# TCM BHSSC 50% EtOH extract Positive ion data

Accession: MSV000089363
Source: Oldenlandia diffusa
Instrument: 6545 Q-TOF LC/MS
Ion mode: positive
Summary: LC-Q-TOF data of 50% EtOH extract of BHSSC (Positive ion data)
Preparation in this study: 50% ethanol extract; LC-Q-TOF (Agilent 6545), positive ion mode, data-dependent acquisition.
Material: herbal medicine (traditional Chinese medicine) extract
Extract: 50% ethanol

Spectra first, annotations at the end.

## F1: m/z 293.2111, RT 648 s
104.062[100] C8H8+•; 105.070[301] C8H9+ (loss of C10H20O3); 107.049[608] C7H7O+ (loss of C11H22O2); 107.085[178] C8H11+ (loss of C10H18O3); 108.057[631] C7H8O+•;
109.065[235] C7H9O+ (loss of C11H20O2); 117.069[82] C9H9+ (loss of C9H20O3); 119.085[61] C9H11+ (loss of C9H18O3); 121.065[1000] C8H9O+ (loss of C10H20O2); 129.071[86];
130.079[47]; 131.084[135] C10H11+ (loss of C8H18O3); 135.080[202] C9H11O+ (loss of C9H18O2); 146.107[56]; 147.078[89];
149.094[117]; 151.113[152]; 155.087[48]; 158.107[70]; 164.119[49];
170.107[67]; 177.127[80] C12H17O+ (loss of C6H12O2); 203.084[54]; 206.106[46]; 210.065[63];
218.070[51]; 237.148[82] C14H21O3+ (loss of C4H8); 293.208[83] C18H29O3+ (precursor)
## F2: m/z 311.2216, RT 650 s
105.069[426] C8H9+; 107.085[1000] C8H11+; 109.065[222] C7H9O+; 112.988[81]; 117.070[115] C9H9+ (loss of C9H22O4);
119.085[249] C9H11+ (loss of C9H20O4); 121.065[832] C8H9O+ (loss of C10H22O3); 135.082[301]; 135.118[591]; 145.089[87];
147.998[105]; 154.082[151]; 157.100[628] C12H13+ (loss of C6H18O4); 167.122[144]; 168.089[115];
195.117[114] C15H15+ (loss of C3H16O4); 209.064[263]; 210.783[125]; 240.049[75]; 293.214[46]
## F3: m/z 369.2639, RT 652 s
105.070[1000] C8H9+; 107.049[323] C7H7O+; 107.085[898] C8H11+; 109.062[119]; 109.101[531] C8H13+;
111.080[132] C7H11O+; 117.070[167] C9H9+; 119.084[419] C9H11+; 121.100[736]; 123.078[229];
129.071[109]; 131.083[114]; 133.101[136]; 135.116[465] C10H15+; 141.090[255] C8H13O2+;
145.099[177]; 147.114[99]; 149.131[150] C11H17+; 151.110[537]; 159.113[247];
161.130[421]; 163.110[144]; 169.103[83]; 173.131[119] C13H17+ (loss of C8H20O5); 179.143[173] C12H19O+ (loss of C9H18O4);
182.070[107]; 215.106[111]; 296.298[87]

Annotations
F1 (293.2111): Composition C18H29O3+; not identified further. Confidence 0.99.
Chance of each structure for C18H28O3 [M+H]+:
  0.15 FA 18:4+1O, CCC=CCC1C(=O)C=CC1CCCCCCCC(=O)O
  0.85 not listed
F2 (311.2216): Composition C18H31O4+; not identified further. Confidence 0.97.
Chance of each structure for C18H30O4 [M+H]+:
  0.12 Auxin b, CCC(C)C1C=C(C(O)CC(=O)CC(=O)O)C(C(C)CC)C1
  0.07 Graphostromol E, CC(=O)OCC(C)(C)C(=O)CCC=CC=CC(C)(C)C(C)O
  0.07 4-hydroxy-6-(2-hydroxytridecyl)-pyran-2-one, CCCCCCCCCCCC(O)Cc1cc(O)cc(=O)o1
  0.74 not listed
F3 (369.2639): Composition C21H37O5+; not identified further. Confidence 0.95.
